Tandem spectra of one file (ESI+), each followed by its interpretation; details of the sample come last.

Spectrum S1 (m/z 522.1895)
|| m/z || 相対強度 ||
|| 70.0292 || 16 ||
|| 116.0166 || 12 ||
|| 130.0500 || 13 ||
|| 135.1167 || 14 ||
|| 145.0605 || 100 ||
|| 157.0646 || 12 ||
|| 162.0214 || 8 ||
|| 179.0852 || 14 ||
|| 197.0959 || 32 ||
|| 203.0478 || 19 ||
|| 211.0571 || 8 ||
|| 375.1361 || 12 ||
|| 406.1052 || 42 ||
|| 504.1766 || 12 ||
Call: Ion C24H32N3O8S+, likely [M+H]+ of C24H31N3O8S; structure open. (p = 0.97). RT 4.8 min.
Assigned peaks: 375.1361 = C19H23N2O4S+; 211.0571 = C14H11S+; 162.0214 = C5H8NO3S+; 157.0646 = C11H9O+; 145.0605 = C5H9N2O3+; 135.1167 = C10H15+; 130.0500 = C5H8NO3+; 116.0166 = C4H6NOS+; 70.0292 = C3H4NO+

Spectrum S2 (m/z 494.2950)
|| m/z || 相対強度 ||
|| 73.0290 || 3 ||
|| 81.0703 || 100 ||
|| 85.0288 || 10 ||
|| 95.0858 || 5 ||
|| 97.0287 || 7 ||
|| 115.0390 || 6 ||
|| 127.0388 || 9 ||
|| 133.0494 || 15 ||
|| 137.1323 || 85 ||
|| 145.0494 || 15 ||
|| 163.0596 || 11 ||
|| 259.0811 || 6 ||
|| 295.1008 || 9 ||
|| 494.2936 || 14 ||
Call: Ion C23H44NO10+, likely [M+NH4]+ of C23H40O10; structure open. (p = 0.93). RT 5.1 min.
Assigned peaks: 494.2936 = C23H44NO10+ precursor; 259.0811 = C11H15O7+; 163.0596 = C6H11O5+; 145.0494 = C6H9O4+; 137.1323 = C10H17+; 133.0494 = C5H9O4+; 127.0388 = C6H7O3+; 115.0390 = C5H7O3+; 97.0287 = C5H5O2+; 95.0858 = C7H11+; 85.0288 = C4H5O2+; 81.0703 = C6H9+

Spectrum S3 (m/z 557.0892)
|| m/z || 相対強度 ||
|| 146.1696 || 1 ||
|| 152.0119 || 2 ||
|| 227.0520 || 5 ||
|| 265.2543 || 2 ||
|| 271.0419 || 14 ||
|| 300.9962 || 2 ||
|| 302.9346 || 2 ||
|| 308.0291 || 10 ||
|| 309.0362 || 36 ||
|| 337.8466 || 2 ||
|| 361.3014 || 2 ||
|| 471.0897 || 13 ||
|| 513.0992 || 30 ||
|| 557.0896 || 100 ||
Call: Ion C24H22NaO14+, likely [M+Na]+ of C24H22O14; structure open. (p = 0.99). RT 5.0 min.
Structure candidates for C24H22O14 [M+Na]+, most likely first: UNII-Y21Y84KXUM, O=C(O)CC(=O)OCC1OC(Oc2c(-c3ccc(O)cc3)oc3cc(O)cc(O)c3c2=O)C(O)C(O)C1O 0.49; O=C(O)CC(=O)OC1C(O)C(CO)OC(Oc2c(-c3ccc(O)cc3)oc3cc(O)cc(O)c3c2=O)C1O 0.13; O=C(O)CC(=O)OC1C(CO)OC(Oc2c(-c3ccc(O)cc3)oc3cc(O)cc(O)c3c2=O)C(O)C1O 0.11; not listed 0.27
Assigned peaks: 557.0896 = C24H22NaO14+ precursor; 513.0992 = C23H22NaO12+ (CO2 lost); 471.0897 = C21H20NaO11+ (C3H2O3 lost); 309.0362 = C15H10NaO6+; 308.0291 = C15H9NaO6+•; 271.0419 = C9H12NaO8+; 227.0520 = C8H12NaO6+

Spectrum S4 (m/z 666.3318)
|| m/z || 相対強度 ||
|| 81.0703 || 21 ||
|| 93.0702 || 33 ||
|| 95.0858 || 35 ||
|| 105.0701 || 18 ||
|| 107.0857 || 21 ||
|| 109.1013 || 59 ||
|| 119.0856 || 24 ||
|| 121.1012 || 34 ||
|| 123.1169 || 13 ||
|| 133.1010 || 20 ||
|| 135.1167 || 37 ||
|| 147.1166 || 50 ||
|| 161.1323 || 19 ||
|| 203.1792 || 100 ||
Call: Ion C30H52NO15+, likely [M+NH4]+ of C30H48O15; structure open. (p = 0.98). RT 5.0 min.
Assigned peaks: 203.1792 = C15H23+; 161.1323 = C12H17+; 147.1166 = C11H15+; 135.1167 = C10H15+; 133.1010 = C10H13+; 123.1169 = C9H15+; 121.1012 = C9H13+; 119.0856 = C9H11+; 109.1013 = C8H13+; 107.0857 = C8H11+; 105.0701 = C8H9+; 95.0858 = C7H11+; 93.0702 = C7H9+; 81.0703 = C6H9+

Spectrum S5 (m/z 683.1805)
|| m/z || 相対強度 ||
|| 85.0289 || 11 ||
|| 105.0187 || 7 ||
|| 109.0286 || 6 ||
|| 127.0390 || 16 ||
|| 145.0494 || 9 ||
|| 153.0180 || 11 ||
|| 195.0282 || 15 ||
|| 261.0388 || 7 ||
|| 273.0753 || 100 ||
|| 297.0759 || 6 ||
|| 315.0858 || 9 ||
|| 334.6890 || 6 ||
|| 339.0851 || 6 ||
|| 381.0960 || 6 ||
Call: Ion C30H35O18+, likely [M+H]+ of C30H34O18; structure open. Class: Flavonoids. (p = 0.99). RT 4.8 min.
Structure candidates for C30H34O18 [M+H]+, most likely first: O=C(O)CC(=O)OCC1OC(OC2C(Oc3cc(O)c4c(c3)OC(c3ccc(O)cc3)CC4=O)OC(CO)C(O)C2O)C(O)C(O)C1O (in silico) 0.08; O=C(O)CC(=O)OCC1OC(OCC2OC(Oc3cc(O)c4c(c3)OC(c3ccc(O)cc3)CC4=O)C(O)C(O)C2O)C(O)C(O)C1O (in silico) 0.05; O=C(O)CC(=O)OCC1OC(OC2=Cc3c(O)cc(O)cc3OC2c2ccc(O)cc2)C(OC2OC(CO)C(O)C(O)C2O)C(O)C1O 0.04; not listed 0.83
Assigned peaks: 381.0960 = C21H17O7+; 315.0858 = C17H15O6+; 297.0759 = C17H13O5+; 273.0753 = C15H13O5+; 261.0388 = C13H9O6+; 195.0282 = C9H7O5+; 153.0180 = C7H5O4+; 145.0494 = C6H9O4+; 127.0390 = C6H7O3+; 109.0286 = C6H5O2+; 105.0187 = C3H5O4+; 85.0289 = C4H5O2+

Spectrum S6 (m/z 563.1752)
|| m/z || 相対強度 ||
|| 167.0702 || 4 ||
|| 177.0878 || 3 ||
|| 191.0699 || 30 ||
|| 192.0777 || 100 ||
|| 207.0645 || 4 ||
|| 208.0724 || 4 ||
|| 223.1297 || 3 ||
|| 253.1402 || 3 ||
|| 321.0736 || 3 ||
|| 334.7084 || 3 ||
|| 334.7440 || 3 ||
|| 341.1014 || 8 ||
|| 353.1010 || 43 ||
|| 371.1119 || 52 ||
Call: Ion C27H31O13+, likely [M+H]+ of C27H30O13; structure open. (p = 0.91). RT 5.1 min.
Assigned peaks: 371.1119 = C20H19O7+; 353.1010 = C20H17O6+; 341.1014 = C19H17O6+; 207.0645 = C11H11O4+; 192.0777 = C11H12O3+•; 191.0699 = C11H11O3+; 167.0702 = C9H11O3+

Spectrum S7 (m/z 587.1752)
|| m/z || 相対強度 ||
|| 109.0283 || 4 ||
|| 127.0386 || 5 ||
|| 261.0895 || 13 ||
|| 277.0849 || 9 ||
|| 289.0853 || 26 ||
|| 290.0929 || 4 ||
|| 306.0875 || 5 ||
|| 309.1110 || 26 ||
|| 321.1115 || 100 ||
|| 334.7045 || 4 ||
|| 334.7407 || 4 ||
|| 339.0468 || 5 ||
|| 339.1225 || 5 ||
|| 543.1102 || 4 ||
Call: The ion is C29H31O13+. (p = 0.98). RT 5.1 min.
Assigned peaks: 339.1225 = C20H19O5+; 321.1115 = C20H17O4+; 309.1110 = C19H17O4+; 289.0853 = C19H13O3+; 277.0849 = C18H13O3+; 127.0386 = C6H7O3+

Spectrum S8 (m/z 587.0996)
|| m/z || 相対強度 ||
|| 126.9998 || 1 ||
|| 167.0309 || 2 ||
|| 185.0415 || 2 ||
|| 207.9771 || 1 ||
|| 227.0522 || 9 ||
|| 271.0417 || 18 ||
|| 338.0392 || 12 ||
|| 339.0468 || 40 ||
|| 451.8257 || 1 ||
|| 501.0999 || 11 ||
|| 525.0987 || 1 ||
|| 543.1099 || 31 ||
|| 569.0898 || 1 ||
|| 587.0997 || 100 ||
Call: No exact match. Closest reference: Quercetin 3-O-malonylglucoside, O=C(O)CC(=O)OCC1OC(Oc2c(-c3ccc(O)c(O)c3)oc3cc(O)cc(O)c3c2=O)C(O)C(O)C1O ([M+Na]+ 573.0851), shifted by +14.0157 (+CH2). Formula C25H24O15, [M+Na]+. The scaffold is a hypothesis. RT 5.0 min.
Assigned peaks: 587.0997 = C25H24NaO15+ precursor; 569.0898 = C25H22NaO14+ (H2O lost); 543.1099 = C24H24NaO13+ (CO2 lost); 501.0999 = C22H22NaO12+ (C3H2O3 lost); 339.0468 = C16H12NaO7+; 338.0392 = C16H11NaO7+•; 271.0417 = C9H12NaO8+; 227.0522 = C8H12NaO6+; 185.0415 = C6H10NaO5+; 167.0309 = C6H8NaO4+; 126.9998 = C3H4NaO4+

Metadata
Organism: Silphium terebinthinaceum
Mass spectrometer: Orbitrap Fusion
Setting: botanical garden, adult live plants
Material: flower
Dataset: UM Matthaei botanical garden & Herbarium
Tags: Plant peptides
